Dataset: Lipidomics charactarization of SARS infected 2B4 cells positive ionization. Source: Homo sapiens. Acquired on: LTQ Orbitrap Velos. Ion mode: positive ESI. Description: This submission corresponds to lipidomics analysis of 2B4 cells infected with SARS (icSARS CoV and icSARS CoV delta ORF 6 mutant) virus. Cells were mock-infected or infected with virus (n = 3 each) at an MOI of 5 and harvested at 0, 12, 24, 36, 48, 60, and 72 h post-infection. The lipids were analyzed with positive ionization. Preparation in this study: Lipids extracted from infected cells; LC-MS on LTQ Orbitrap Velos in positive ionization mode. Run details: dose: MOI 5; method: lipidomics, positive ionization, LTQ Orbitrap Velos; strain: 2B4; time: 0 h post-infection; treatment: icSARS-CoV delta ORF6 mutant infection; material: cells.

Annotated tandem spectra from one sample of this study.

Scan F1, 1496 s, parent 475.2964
    m/z: 251.0471; Int: 6 C12H12O4P+
    m/z: 307.1092; Int: 52 C16H20O4P+ (C12H24 lost)
    m/z: 338.2239; Int: 5
    m/z: 363.1714; Int: 100 C20H28O4P+ (C8H16 lost)
    m/z: 419.2336; Int: 29 C24H36O4P+ (C4H8 lost)
-> Likely formula C28H43O4P ([M+H]+, ion C28H44O4P+).
Structure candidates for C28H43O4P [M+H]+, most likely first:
- bis(2,4-ditert-butylphenyl) hydrogen phosphate, CC(C)(C)c1ccc(OP(=O)(O)Oc2ccc(C(C)(C)C)cc2C(C)(C)C)c(C(C)(C)C)c1 (0.35)
- not listed (0.65)

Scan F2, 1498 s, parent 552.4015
    m/z: 104.1070; Int: 46 C5H14NO+
    m/z: 184.0733; Int: 100 C5H15NO4P+
    m/z: 298.3106; Int: 17 C19H40NO+
    m/z: 534.3923; Int: 5 C28H57NO6P+ (H2O lost)
-> Level 3: LPC 20:0 | C28H58NO7P | [M+H]+.

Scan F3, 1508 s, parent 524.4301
    m/z: 104.1069; Int: 1 C5H14NO+
    m/z: 184.0731; Int: 1
    m/z: 195.1379; Int: 4 C12H19O2+
    m/z: 270.2788; Int: 12 C17H36NO+
    m/z: 281.1746; Int: 2 C16H25O4+
    m/z: 342.2274; Int: 1 C18H32NO5+ (C13H26 lost)
    m/z: 506.4203; Int: 13 C31H56NO4+ (H2O lost)
    m/z: 507.4210; Int: 1
    m/z: 524.4307; Int: 100 C31H58NO5+ precursor
-> Best ion formula, uncertain: C31H58NO5+.

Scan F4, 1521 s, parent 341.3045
    m/z: 95.0855; Int: 21 C7H11+
    m/z: 97.1012; Int: 11 C7H13+
    m/z: 103.0753; Int: 3 C5H11O2+
    m/z: 109.1011; Int: 15 C8H13+
    m/z: 111.1168; Int: 6 C8H15+
    m/z: 117.0910; Int: 1 C6H13O2+
    m/z: 121.1012; Int: 1 C9H13+
    m/z: 123.1167; Int: 9 C9H15+
    m/z: 125.1324; Int: 1 C9H17+
    m/z: 135.1168; Int: 1 C10H15+
    m/z: 137.1324; Int: 4 C10H17+
    m/z: 149.1325; Int: 1 C11H17+ (C10H24O3 lost)
    m/z: 151.1480; Int: 1 C11H19+ (C10H22O3 lost)
    m/z: 173.1535; Int: 1 C10H21O2+ (C11H20O lost)
    m/z: 187.1691; Int: 1 C11H23O2+ (C10H18O lost)
    m/z: 201.1844; Int: 1 C12H25O2+ (C9H16O lost)
    m/z: 215.2007; Int: 1 C13H27O2+ (C8H14O lost)
    m/z: 249.2577; Int: 1 C18H33+ (C3H8O3 lost)
    m/z: 267.2679; Int: 3 C18H35O+ (C3H6O2 lost)
    m/z: 285.2785; Int: 14 C18H37O2+ (C3H4O lost)
    m/z: 341.3046; Int: 100 C21H41O3+ precursor
-> Composition C21H41O3+; not identified further. Class: Glycerolipids.

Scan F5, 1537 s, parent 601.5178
    m/z: 91.0542; Int: 9 C7H7+
    m/z: 93.0699; Int: 44 C7H9+
    m/z: 95.0855; Int: 83 C7H11+
    m/z: 97.1012; Int: 22 C7H13+
    m/z: 105.0698; Int: 13 C8H9+
    m/z: 107.0855; Int: 34 C8H11+
    m/z: 109.1011; Int: 56 C8H13+
    m/z: 111.1166; Int: 9 C8H15+
    m/z: 119.0855; Int: 13 C9H11+
    m/z: 121.1011; Int: 43 C9H13+
    m/z: 123.1168; Int: 30 C9H15+
    m/z: 131.0853; Int: 10 C10H11+
    m/z: 133.1013; Int: 12 C10H13+
    m/z: 135.1167; Int: 26 C10H15+
    m/z: 137.1324; Int: 12 C10H17+
    m/z: 147.1166; Int: 9 C11H15+
    m/z: 149.1323; Int: 12 C11H17+
    m/z: 161.1321; Int: 9 C12H17+
    m/z: 163.1478; Int: 22 C12H19+
    m/z: 239.2360; Int: 10 C16H31O+
    m/z: 313.2734; Int: 14 C19H37O3+
    m/z: 601.5184; Int: 100 C39H69O4+ precursor
-> Likely formula C39H70O5 ([M+H-H2O]+, ion C39H69O4+).

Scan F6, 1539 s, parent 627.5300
    m/z: 91.0543; Int: 33 C7H7+
    m/z: 93.0700; Int: 73 C7H9+
    m/z: 95.0856; Int: 100 C7H11+
    m/z: 97.0647; Int: 8 C6H9O+
    m/z: 97.1012; Int: 27 C7H13+
    m/z: 105.0699; Int: 26 C8H9+
    m/z: 107.0855; Int: 48 C8H11+
    m/z: 109.1011; Int: 53 C8H13+
    m/z: 111.1169; Int: 11 C8H15+
    m/z: 117.0697; Int: 14 C9H9+
    m/z: 119.0854; Int: 33 C9H11+
    m/z: 121.1012; Int: 57 C9H13+
    m/z: 123.1166; Int: 18 C9H15+
    m/z: 131.0855; Int: 19 C10H11+
    m/z: 133.1012; Int: 22 C10H13+
    m/z: 135.1167; Int: 33 C10H15+
    m/z: 145.1010; Int: 15 C11H13+
    m/z: 147.1167; Int: 9 C11H15+
    m/z: 149.1324; Int: 14 C11H17+
    m/z: 159.1164; Int: 7 C12H15+
    m/z: 163.1481; Int: 12 C12H19+
    m/z: 341.3037; Int: 8 C21H41O3+
-> Likely formula C41H72O5 ([M+H-H2O]+, ion C41H71O4+).

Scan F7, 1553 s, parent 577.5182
    m/z: 93.0700; Int: 4 C7H9+
    m/z: 95.0855; Int: 66 C7H11+
    m/z: 97.1011; Int: 28 C7H13+
    m/z: 107.0855; Int: 6 C8H11+
    m/z: 109.1010; Int: 48 C8H13+
    m/z: 111.1168; Int: 12 C8H15+
    m/z: 113.0960; Int: 3 C7H13O+
    m/z: 121.1011; Int: 21 C9H13+
    m/z: 123.1167; Int: 23 C9H15+
    m/z: 125.1324; Int: 3 C9H17+
    m/z: 135.1167; Int: 20 C10H15+
    m/z: 137.1322; Int: 11 C10H17+
    m/z: 149.1323; Int: 13 C11H17+
    m/z: 151.1478; Int: 6 C11H19+
    m/z: 163.1478; Int: 5 C12H19+
    m/z: 165.1635; Int: 6 C12H21+
    m/z: 177.1636; Int: 3 C13H21+
    m/z: 239.2367; Int: 14 C16H31O+
    m/z: 247.2419; Int: 8 C18H31+
    m/z: 265.2522; Int: 21 C18H33O+
    m/z: 577.5186; Int: 100 C37H69O4+ precursor
-> Composition C37H69O4+; not identified further. Class: Glycerolipids.

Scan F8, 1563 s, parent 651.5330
    m/z: 91.0543; Int: 66 C7H7+
    m/z: 93.0699; Int: 56 C7H9+
    m/z: 95.0855; Int: 100 C7H11+
    m/z: 97.1012; Int: 34 C7H13+
    m/z: 105.0699; Int: 49 C8H9+
    m/z: 107.0855; Int: 31 C8H11+
    m/z: 109.1012; Int: 53 C8H13+
    m/z: 111.1168; Int: 16 C8H15+
    m/z: 117.0698; Int: 49 C9H9+
    m/z: 119.0854; Int: 53 C9H11+
    m/z: 121.1011; Int: 23 C9H13+
    m/z: 123.1169; Int: 32 C9H15+
    m/z: 129.0697; Int: 27 C10H9+
    m/z: 131.0854; Int: 66 C10H11+
    m/z: 133.1011; Int: 32 C10H13+
    m/z: 143.0855; Int: 21 C11H11+
    m/z: 145.1011; Int: 41 C11H13+
    m/z: 157.1010; Int: 16 C12H13+
    m/z: 159.1167; Int: 29 C12H15+
    m/z: 171.1164; Int: 16 C13H15+
    m/z: 341.3046; Int: 25 C21H41O3+
    m/z: 651.5340; Int: 85 C43H71O4+ precursor
-> Composition C43H71O4+; not identified further. Class: Glycerolipids.

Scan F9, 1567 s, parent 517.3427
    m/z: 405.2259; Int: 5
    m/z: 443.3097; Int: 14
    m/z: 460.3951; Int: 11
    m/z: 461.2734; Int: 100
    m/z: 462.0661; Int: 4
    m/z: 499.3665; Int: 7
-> Unknown.

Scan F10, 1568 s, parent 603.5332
    m/z: 93.0700; Int: 14 C7H9+
    m/z: 95.0855; Int: 77 C7H11+
    m/z: 97.1012; Int: 43 C7H13+
    m/z: 107.0855; Int: 16 C8H11+
    m/z: 109.1011; Int: 52 C8H13+
    m/z: 111.1168; Int: 21 C8H15+
    m/z: 113.0960; Int: 5 C7H13O+
    m/z: 121.1012; Int: 50 C9H13+
    m/z: 123.1167; Int: 23 C9H15+
    m/z: 125.1326; Int: 4 C9H17+
    m/z: 135.1167; Int: 49 C10H15+
    m/z: 137.1324; Int: 6 C10H17+
    m/z: 149.1324; Int: 25 C11H17+
    m/z: 151.1482; Int: 10 C11H19+
    m/z: 153.1275; Int: 3 C10H17O+
    m/z: 163.1480; Int: 12 C12H19+
    m/z: 165.1633; Int: 9 C12H21+
    m/z: 177.1630; Int: 4 C13H21+
    m/z: 247.2420; Int: 20 C18H31+
    m/z: 265.2523; Int: 49 C18H33O+
    m/z: 603.5344; Int: 100 C39H71O4+ precursor
-> Likely formula C39H72O5 ([M+H-H2O]+, ion C39H71O4+). Class: Glycerolipids.

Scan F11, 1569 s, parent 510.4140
    m/z: 104.1070; Int: 3 C5H14NO+
    m/z: 211.0962; Int: 4 C11H15O4+
    m/z: 270.2789; Int: 12 C17H36NO+
    m/z: 310.2011; Int: 2 C17H28NO4+
    m/z: 492.4047; Int: 37 C30H54NO4+ (H2O lost)
    m/z: 510.4149; Int: 100 C30H56NO5+ precursor
-> Composition C30H56NO5+; not identified further.

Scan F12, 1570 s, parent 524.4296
    m/z: 104.1070; Int: 6 C5H14NO+
    m/z: 109.1010; Int: 3 C8H13+
    m/z: 139.0751; Int: 2 C8H11O2+
    m/z: 151.1480; Int: 2 C11H19+
    m/z: 184.0732; Int: 15 C9H12O4+•
    m/z: 195.1378; Int: 27 C12H19O2+
    m/z: 254.2476; Int: 3 C16H32NO+
    m/z: 270.2788; Int: 50 C17H36NO+
    m/z: 281.1743; Int: 5 C16H25O4+
    m/z: 324.2167; Int: 6 C18H30NO4+
    m/z: 342.2271; Int: 10 C18H32NO5+ (C13H26 lost)
    m/z: 506.4201; Int: 31 C31H56NO4+ (H2O lost)
    m/z: 524.4306; Int: 100 C31H58NO5+ precursor
-> Best ion formula, uncertain: C31H58NO5+.

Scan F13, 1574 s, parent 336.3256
    m/z: 95.0855; Int: 22 C7H11+
    m/z: 97.1012; Int: 16 C7H13+
    m/z: 109.1012; Int: 20 C8H13+
    m/z: 111.1168; Int: 10 C8H15+
    m/z: 114.0913; Int: 9 C6H12NO+
    m/z: 121.1012; Int: 11 C9H13+
    m/z: 123.1168; Int: 16 C9H15+
    m/z: 128.1069; Int: 9 C7H14NO+
    m/z: 135.1168; Int: 13 C10H15+
    m/z: 137.1324; Int: 9 C10H17+ (C12H25NO lost)
    m/z: 142.1225; Int: 8 C8H16NO+ (C14H26 lost)
    m/z: 147.1167; Int: 7 C11H15+ (C11H27NO lost)
    m/z: 149.1323; Int: 10 C11H17+ (C11H25NO lost)
    m/z: 151.1479; Int: 7 C11H19+ (C11H23NO lost)
    m/z: 161.1324; Int: 7 C12H17+ (C10H25NO lost)
    m/z: 163.1479; Int: 8 C12H19+ (C10H23NO lost)
    m/z: 170.1539; Int: 7 C10H20NO+ (C12H22 lost)
    m/z: 175.1480; Int: 7 C13H19+ (C9H23NO lost)
    m/z: 205.1952; Int: 7 C15H25+ (C7H17NO lost)
    m/z: 301.2888; Int: 56 C22H37+ (H2O + NH3 lost)
    m/z: 319.2993; Int: 100 C22H39O+ (NH3 lost)
    m/z: 336.3257; Int: 76 C22H42NO+ precursor
-> Composition C22H42NO+; not identified further.

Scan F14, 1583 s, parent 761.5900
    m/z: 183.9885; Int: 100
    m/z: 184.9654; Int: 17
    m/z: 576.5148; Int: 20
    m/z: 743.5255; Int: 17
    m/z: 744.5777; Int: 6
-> Unassigned.

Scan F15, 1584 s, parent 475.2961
    m/z: 251.0464; Int: 9 C12H12O4P+
    m/z: 307.1090; Int: 52 C16H20O4P+ (C12H24 lost)
    m/z: 338.2235; Int: 9
    m/z: 363.1715; Int: 100 C20H28O4P+ (C8H16 lost)
    m/z: 418.2195; Int: 5
    m/z: 419.2328; Int: 42 C24H36O4P+ (C4H8 lost)
    m/z: 428.3197; Int: 9
-> Likely formula C28H43O4P ([M+H]+, ion C28H44O4P+). Class: Organic phosphoric acids and derivatives.
Structure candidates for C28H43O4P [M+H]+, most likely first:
- bis(2,4-ditert-butylphenyl) hydrogen phosphate, CC(C)(C)c1ccc(OP(=O)(O)Oc2ccc(C(C)(C)C)cc2C(C)(C)C)c(C(C)(C)C)c1 (0.35)
- not listed (0.65)

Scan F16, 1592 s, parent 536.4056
    m/z: 104.1070; Int: 100 C5H14NO+
    m/z: 124.9998; Int: 29 C2H6O4P+
    m/z: 181.0259; Int: 35 C5H10O5P+
    m/z: 184.0732; Int: 60 C5H15NO4P+
    m/z: 226.2525; Int: 4 C15H32N+
    m/z: 240.0994; Int: 31 C8H19NO5P+
    m/z: 282.2789; Int: 38 C18H36NO+
    m/z: 300.2896; Int: 5 C18H38NO2+
    m/z: 536.4071; Int: 45 C28H59NO6P+ precursor
-> Likely formula C28H58NO6P ([M+H]+, ion C28H59NO6P+). Class: Glycerophospholipids.

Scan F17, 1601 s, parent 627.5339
    m/z: 91.0542; Int: 20 C7H7+
    m/z: 93.0698; Int: 11 C7H9+
    m/z: 95.0854; Int: 37 C7H11+
    m/z: 97.1010; Int: 16 C7H13+
    m/z: 105.0698; Int: 16 C8H9+
    m/z: 107.0855; Int: 7 C8H11+
    m/z: 109.1010; Int: 22 C8H13+
    m/z: 117.0698; Int: 8 C9H9+
    m/z: 119.0853; Int: 24 C9H11+
    m/z: 121.1012; Int: 10 C9H13+
    m/z: 123.1166; Int: 12 C9H15+
    m/z: 131.0853; Int: 9 C10H11+
    m/z: 133.1009; Int: 18 C10H13+
    m/z: 135.1165; Int: 6 C10H15+
    m/z: 147.1165; Int: 8 C11H15+
    m/z: 157.1009; Int: 6 C12H13+
    m/z: 161.1323; Int: 6 C12H17+
    m/z: 171.1162; Int: 6 C13H15+
    m/z: 203.1791; Int: 16 C15H23+
    m/z: 341.3042; Int: 100 C21H41O3+
    m/z: 395.3148; Int: 9 C24H43O4+
    m/z: 627.5348; Int: 18 C41H71O4+ precursor
-> Likely formula C41H72O5 ([M+H-H2O]+, ion C41H71O4+). Class: Glycerolipids.

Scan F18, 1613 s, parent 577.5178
    m/z: 93.0700; Int: 5 C7H9+
    m/z: 95.0856; Int: 73 C7H11+
    m/z: 97.1012; Int: 31 C7H13+
    m/z: 107.0857; Int: 5 C8H11+
    m/z: 109.1011; Int: 45 C8H13+
    m/z: 111.1169; Int: 14 C8H15+
    m/z: 121.1012; Int: 26 C9H13+
    m/z: 123.1168; Int: 25 C9H15+
    m/z: 125.1327; Int: 4 C9H17+
    m/z: 135.1169; Int: 21 C10H15+
    m/z: 137.1325; Int: 10 C10H17+
    m/z: 149.1325; Int: 12 C11H17+
    m/z: 151.1482; Int: 7 C11H19+
    m/z: 163.1483; Int: 5 C12H19+
    m/z: 165.1637; Int: 5 C12H21+
    m/z: 239.2369; Int: 11 C16H31O+
    m/z: 247.2416; Int: 8 C18H31+
    m/z: 265.2523; Int: 22 C18H33O+
    m/z: 577.5190; Int: 100 C37H69O4+ precursor
-> Composition C37H69O4+; not identified further.

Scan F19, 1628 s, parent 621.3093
    m/z: 122.0711; Int: 5
    m/z: 147.1165; Int: 5 C11H15+
    m/z: 159.0803; Int: 9 C11H11O+
    m/z: 184.0729; Int: 9 C9H12O4+•
    m/z: 193.0413; Int: 4
    m/z: 213.1640; Int: 7 C16H21+
    m/z: 215.1429; Int: 19 C15H19O+
    m/z: 223.0516; Int: 35 C11H12O3P+
    m/z: 231.0766; Int: 4
    m/z: 241.0603; Int: 3
    m/z: 243.1741; Int: 7 C17H23O+
    m/z: 271.2054; Int: 39 C19H27O+
    m/z: 279.1143; Int: 46 C15H20O3P+
    m/z: 297.1241; Int: 4 C15H22O4P+
    m/z: 335.1768; Int: 22 C19H28O3P+
    m/z: 377.0902; Int: 6 C15H23O7P2+
    m/z: 397.0585; Int: 8 C17H19O7P2+
    m/z: 433.1532; Int: 32 C19H31O7P2+ (C14H20 lost)
    m/z: 453.1218; Int: 37 C21H27O7P2+ (C12H24 lost)
    m/z: 509.1851; Int: 72 C25H35O7P2+ (C8H16 lost)
    m/z: 565.2531; Int: 5
    m/z: 621.3103; Int: 100 C33H51O7P2+ precursor
-> Likely formula C33H50O7P2 ([M+H]+, ion C33H51O7P2+).
Structure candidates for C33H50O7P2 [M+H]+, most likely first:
- CC(C)(C)c1ccc(OP2OCC3(CO2)COP(=O)(Oc2ccc(C(C)(C)C)cc2C(C)(C)C)OC3)c(C(C)(C)C)c1 (0.30)
- CC(C)(C)c1ccc(OP2(=O)OCC3(CO2)COP(=O)(c2ccc(C(C)(C)C)cc2C(C)(C)C)OC3)c(C(C)(C)C)c1 (in silico) (0.04)
- not listed (0.66)

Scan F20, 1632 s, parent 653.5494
    m/z: 91.0542; Int: 48 C7H7+
    m/z: 93.0699; Int: 40 C7H9+
    m/z: 95.0855; Int: 69 C7H11+
    m/z: 97.1011; Int: 19 C7H13+
    m/z: 105.0699; Int: 34 C8H9+
    m/z: 107.0854; Int: 21 C8H11+
    m/z: 109.1011; Int: 41 C8H13+
    m/z: 117.0698; Int: 36 C9H9+
    m/z: 119.0854; Int: 37 C9H11+
    m/z: 121.1011; Int: 14 C9H13+
    m/z: 123.1167; Int: 15 C9H15+
    m/z: 129.0694; Int: 13 C10H9+
    m/z: 129.0909; Int: 100 C7H13O2+
    m/z: 131.0853; Int: 49 C10H11+
    m/z: 133.1010; Int: 20 C10H13+
    m/z: 143.0854; Int: 11 C11H11+
    m/z: 145.1010; Int: 24 C11H13+
    m/z: 147.1167; Int: 9 C11H15+
    m/z: 157.1010; Int: 9 C12H13+
    m/z: 159.1166; Int: 16 C12H15+
    m/z: 173.1325; Int: 7 C13H17+
    m/z: 195.1378; Int: 13 C12H19O2+
-> Composition C43H73O4+; not identified further.
